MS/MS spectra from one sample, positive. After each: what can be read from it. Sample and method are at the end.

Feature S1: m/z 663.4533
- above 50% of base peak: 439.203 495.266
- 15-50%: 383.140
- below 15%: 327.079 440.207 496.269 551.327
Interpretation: Not annotated. Observed at 1373 s.

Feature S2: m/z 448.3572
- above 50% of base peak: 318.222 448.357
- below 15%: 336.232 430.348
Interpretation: Composition C31H46NO+; not identified further. Observed at 1347 s.
Fragment ions: 448.357 = C31H46NO+ (precursor) | 430.348 = C31H44N+ (H2O lost) | 336.232 = C23H30NO+ | 318.222 = C23H28N+

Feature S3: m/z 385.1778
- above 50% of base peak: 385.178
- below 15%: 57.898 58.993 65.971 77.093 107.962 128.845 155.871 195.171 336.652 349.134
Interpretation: Not annotated. Observed at 1411 s.

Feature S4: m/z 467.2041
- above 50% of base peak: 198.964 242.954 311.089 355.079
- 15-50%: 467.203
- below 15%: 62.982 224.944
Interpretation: Unknown. Observed at 1227 s.

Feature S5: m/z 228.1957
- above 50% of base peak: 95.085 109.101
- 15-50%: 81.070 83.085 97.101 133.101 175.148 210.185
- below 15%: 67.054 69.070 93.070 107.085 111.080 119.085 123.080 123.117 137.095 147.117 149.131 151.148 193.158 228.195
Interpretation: Composition C13H26NO2+; not identified further. Observed at 1265 s.
Fragment ions: 228.195 = C13H26NO2+ (precursor) | 210.185 = C13H24NO+ (H2O lost) | 193.158 = C13H21O+ (H2O + NH3 lost) | 175.148 = C13H19+ (2 H2O + NH3 lost) | 151.148 = C11H19+ (C2H7NO2 lost) | 149.131 = C11H17+ (C2H9NO2 lost) | 147.117 = C11H15+ (C2H11NO2 lost) | 133.101 = C10H13+ (C3H13NO2 lost) | 123.117 = C9H15+ | 123.080 = C8H11O+ | 119.085 = C9H11+ | 111.080 = C7H11O+ | 109.101 = C8H13+ | 107.085 = C8H11+ | 97.101 = C7H13+ | 95.085 = C7H11+ | 93.070 = C7H9+ | 83.085 = C6H11+ | 81.070 = C6H9+ | 69.070 = C5H9+ | 67.054 = C5H7+

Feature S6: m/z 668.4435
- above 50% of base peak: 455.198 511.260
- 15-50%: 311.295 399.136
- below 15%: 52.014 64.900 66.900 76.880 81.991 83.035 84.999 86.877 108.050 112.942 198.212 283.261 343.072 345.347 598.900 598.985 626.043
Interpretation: Unknown. Observed at 1357 s.

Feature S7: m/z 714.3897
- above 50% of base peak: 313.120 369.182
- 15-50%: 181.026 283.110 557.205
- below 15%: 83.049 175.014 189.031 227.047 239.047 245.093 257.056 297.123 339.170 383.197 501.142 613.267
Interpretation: Not annotated. Observed at 1250 s.

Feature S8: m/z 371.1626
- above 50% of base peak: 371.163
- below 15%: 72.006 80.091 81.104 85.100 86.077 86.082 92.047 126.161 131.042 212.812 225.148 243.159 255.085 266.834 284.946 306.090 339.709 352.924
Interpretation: Not annotated. Observed at 1320 s.

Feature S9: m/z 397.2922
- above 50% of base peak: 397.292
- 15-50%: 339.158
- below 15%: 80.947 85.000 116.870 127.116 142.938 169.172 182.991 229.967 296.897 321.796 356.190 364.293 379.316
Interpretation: Unassigned. Observed at 1279 s.

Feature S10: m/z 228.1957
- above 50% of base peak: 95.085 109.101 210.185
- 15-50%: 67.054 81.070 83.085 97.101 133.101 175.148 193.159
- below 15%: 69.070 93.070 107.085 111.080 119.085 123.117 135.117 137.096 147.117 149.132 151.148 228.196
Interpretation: Composition C13H26NO2+; not identified further. Likely class: Fatty Acyls. Observed at 1272 s.
Fragment ions: 228.196 = C13H26NO2+ (precursor) | 210.185 = C13H24NO+ (H2O lost) | 193.159 = C13H21O+ (H2O + NH3 lost) | 175.148 = C13H19+ (2 H2O + NH3 lost) | 151.148 = C11H19+ (C2H7NO2 lost) | 149.132 = C11H17+ (C2H9NO2 lost) | 147.117 = C11H15+ (C2H11NO2 lost) | 135.117 = C10H15+ (C3H11NO2 lost) | 133.101 = C10H13+ (C3H13NO2 lost) | 123.117 = C9H15+ | 119.085 = C9H11+ | 111.080 = C7H11O+ | 109.101 = C8H13+ | 107.085 = C8H11+ | 97.101 = C7H13+ | 95.085 = C7H11+ | 93.070 = C7H9+ | 83.085 = C6H11+ | 81.070 = C6H9+ | 69.070 = C5H9+ | 67.054 = C5H7+

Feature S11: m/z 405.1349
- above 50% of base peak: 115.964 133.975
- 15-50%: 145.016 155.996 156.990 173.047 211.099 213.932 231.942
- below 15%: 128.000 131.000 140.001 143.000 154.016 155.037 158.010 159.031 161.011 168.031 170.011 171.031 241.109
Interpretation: Not annotated. Observed at 1457 s.

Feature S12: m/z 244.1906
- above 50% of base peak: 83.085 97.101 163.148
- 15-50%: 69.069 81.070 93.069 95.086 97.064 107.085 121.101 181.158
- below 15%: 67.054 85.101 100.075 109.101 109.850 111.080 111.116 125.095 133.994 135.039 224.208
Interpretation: Composition C13H26NO3+; not identified further. Observed at 1272 s.
Fragment ions: 181.158 = C12H21O+ (CH5NO2 lost) | 163.148 = C12H19+ (CH7NO3 lost) | 125.095 = C8H13O+ | 121.101 = C9H13+ | 111.116 = C8H15+ | 111.080 = C7H11O+ | 109.101 = C8H13+ | 107.085 = C8H11+ | 100.075 = C5H10NO+ | 97.101 = C7H13+ | 97.064 = C6H9O+ | 95.086 = C7H11+ | 93.069 = C7H9+ | 85.101 = C6H13+ | 83.085 = C6H11+ | 81.070 = C6H9+ | 69.069 = C5H9+ | 67.054 = C5H7+

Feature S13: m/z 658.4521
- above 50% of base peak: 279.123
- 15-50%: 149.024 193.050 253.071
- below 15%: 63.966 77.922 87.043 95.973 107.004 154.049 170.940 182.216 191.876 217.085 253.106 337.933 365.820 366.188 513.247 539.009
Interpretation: Not annotated. Observed at 1265 s.

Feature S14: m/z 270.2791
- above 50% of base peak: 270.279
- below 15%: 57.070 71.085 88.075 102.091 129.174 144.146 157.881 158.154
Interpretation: Ion C17H36NO+, likely [M+H]+ of C17H35NO; structure open. Observed at 1247 s.
Possible structures for C17H35NO [M+H]+ (probability): N,N-bis(2-ethylhexyl)formamide, CCCCC(CC)CN(C=O)CC(CC)CCCC 0.28 | N,N-dioctylformamide, CCCCCCCCN(C=O)CCCCCCCC 0.06 | N-octylnonanamide, CCCCCCCCNC(=O)CCCCCCCC 0.04 | other 0.62
Fragment ions: 270.279 = C17H36NO+ (precursor) | 158.154 = C9H20NO+ | 102.091 = C5H12NO+ | 88.075 = C4H10NO+ | 71.085 = C5H11+ | 57.070 = C4H9+

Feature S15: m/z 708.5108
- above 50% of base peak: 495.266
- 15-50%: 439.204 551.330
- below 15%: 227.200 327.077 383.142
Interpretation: Unknown. Observed at 1379 s.

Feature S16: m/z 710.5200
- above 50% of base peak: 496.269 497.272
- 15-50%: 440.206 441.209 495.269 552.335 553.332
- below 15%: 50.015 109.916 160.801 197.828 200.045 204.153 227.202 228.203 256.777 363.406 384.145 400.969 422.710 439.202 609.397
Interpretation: No confident match or formula. Observed at 1375 s.

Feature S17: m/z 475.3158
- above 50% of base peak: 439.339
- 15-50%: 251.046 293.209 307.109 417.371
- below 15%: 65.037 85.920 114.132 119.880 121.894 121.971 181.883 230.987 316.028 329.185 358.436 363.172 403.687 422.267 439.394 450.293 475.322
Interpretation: Unknown. Observed at 1320 s.

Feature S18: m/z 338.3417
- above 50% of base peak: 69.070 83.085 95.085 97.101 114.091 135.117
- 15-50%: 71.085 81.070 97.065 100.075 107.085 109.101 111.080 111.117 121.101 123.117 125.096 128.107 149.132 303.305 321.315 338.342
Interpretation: FA 22:1 amide, C22H43NO, [M+H]+ (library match). Observed at 1329 s.
Fragment ions: 338.342 = C22H44NO+ (precursor) | 321.315 = C22H41O+ (NH3 lost) | 303.305 = C22H39+ (H2O + NH3 lost) | 149.132 = C11H17+ | 135.117 = C10H15+ | 128.107 = C7H14NO+ | 125.096 = C8H13O+ | 123.117 = C9H15+ | 121.101 = C9H13+ | 114.091 = C6H12NO+ | 111.117 = C8H15+ | 111.080 = C7H11O+ | 109.101 = C8H13+ | 107.085 = C8H11+ | 100.075 = C5H10NO+ | 97.101 = C7H13+ | 97.065 = C6H9O+ | 95.085 = C7H11+ | 83.085 = C6H11+ | 81.070 = C6H9+ | 71.085 = C5H11+ | 69.070 = C5H9+

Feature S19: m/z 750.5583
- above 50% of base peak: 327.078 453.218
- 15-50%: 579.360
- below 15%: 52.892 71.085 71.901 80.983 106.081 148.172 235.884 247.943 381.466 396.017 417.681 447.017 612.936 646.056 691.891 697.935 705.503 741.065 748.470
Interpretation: No annotation. Observed at 1354 s.

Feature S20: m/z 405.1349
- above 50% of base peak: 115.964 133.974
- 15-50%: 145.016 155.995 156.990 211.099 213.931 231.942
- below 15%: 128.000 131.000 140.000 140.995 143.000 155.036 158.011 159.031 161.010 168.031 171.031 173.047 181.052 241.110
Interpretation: Unknown. Observed at 1466 s.

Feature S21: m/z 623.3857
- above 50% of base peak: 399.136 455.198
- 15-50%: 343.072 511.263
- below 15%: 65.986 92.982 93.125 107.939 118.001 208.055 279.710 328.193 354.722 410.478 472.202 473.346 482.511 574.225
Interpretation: Unknown. Observed at 1357 s.

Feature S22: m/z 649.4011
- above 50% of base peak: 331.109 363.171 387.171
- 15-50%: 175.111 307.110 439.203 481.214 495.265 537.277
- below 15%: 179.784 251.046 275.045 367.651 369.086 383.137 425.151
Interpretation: No confident match or formula. Observed at 1403 s.

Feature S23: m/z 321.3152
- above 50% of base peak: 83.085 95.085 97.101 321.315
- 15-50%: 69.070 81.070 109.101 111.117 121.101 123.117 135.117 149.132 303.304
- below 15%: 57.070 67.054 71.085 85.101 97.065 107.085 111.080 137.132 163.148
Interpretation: Composition C22H41O+; not identified further. Likely class: Fatty Acyls. Observed at 1329 s.
Fragment ions: 321.315 = C22H41O+ (precursor) | 303.304 = C22H39+ (H2O lost) | 163.148 = C12H19+ | 149.132 = C11H17+ | 137.132 = C10H17+ | 135.117 = C10H15+ | 123.117 = C9H15+ | 121.101 = C9H13+ | 111.117 = C8H15+ | 111.080 = C7H11O+ | 109.101 = C8H13+ | 107.085 = C8H11+ | 97.101 = C7H13+ | 97.065 = C6H9O+ | 95.085 = C7H11+ | 85.101 = C6H13+ | 83.085 = C6H11+ | 81.070 = C6H9+ | 71.085 = C5H11+ | 69.070 = C5H9+ | 67.054 = C5H7+ | 57.070 = C4H9+

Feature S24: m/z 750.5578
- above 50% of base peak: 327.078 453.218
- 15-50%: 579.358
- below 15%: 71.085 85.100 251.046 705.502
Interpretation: Unassigned. Observed at 1380 s.

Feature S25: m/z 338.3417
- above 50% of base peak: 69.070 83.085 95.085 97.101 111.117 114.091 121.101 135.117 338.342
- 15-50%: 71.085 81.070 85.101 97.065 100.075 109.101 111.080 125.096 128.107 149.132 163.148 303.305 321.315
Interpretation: Lipid FA 22:1 amide (C22H43NO, [M+H]+), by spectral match. The chain is known only by its carbons and double bonds. Observed at 1327 s.
Fragment ions: 338.342 = C22H44NO+ (precursor) | 321.315 = C22H41O+ (NH3 lost) | 303.305 = C22H39+ (H2O + NH3 lost) | 163.148 = C12H19+ | 149.132 = C11H17+ | 135.117 = C10H15+ | 128.107 = C7H14NO+ | 125.096 = C8H13O+ | 121.101 = C9H13+ | 114.091 = C6H12NO+ | 111.117 = C8H15+ | 111.080 = C7H11O+ | 109.101 = C8H13+ | 100.075 = C5H10NO+ | 97.101 = C7H13+ | 97.065 = C6H9O+ | 95.085 = C7H11+ | 85.101 = C6H13+ | 83.085 = C6H11+ | 81.070 = C6H9+ | 71.085 = C5H11+ | 69.070 = C5H9+

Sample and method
Source given for the study: environmental samples
Acquired on: Q Exactive
Preparation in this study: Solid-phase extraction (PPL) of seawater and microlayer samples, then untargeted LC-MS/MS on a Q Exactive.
Material: sea surface microlayer
Extract: solid-phase extraction (PPL)
Setting: seaspray mesocosm
Dataset: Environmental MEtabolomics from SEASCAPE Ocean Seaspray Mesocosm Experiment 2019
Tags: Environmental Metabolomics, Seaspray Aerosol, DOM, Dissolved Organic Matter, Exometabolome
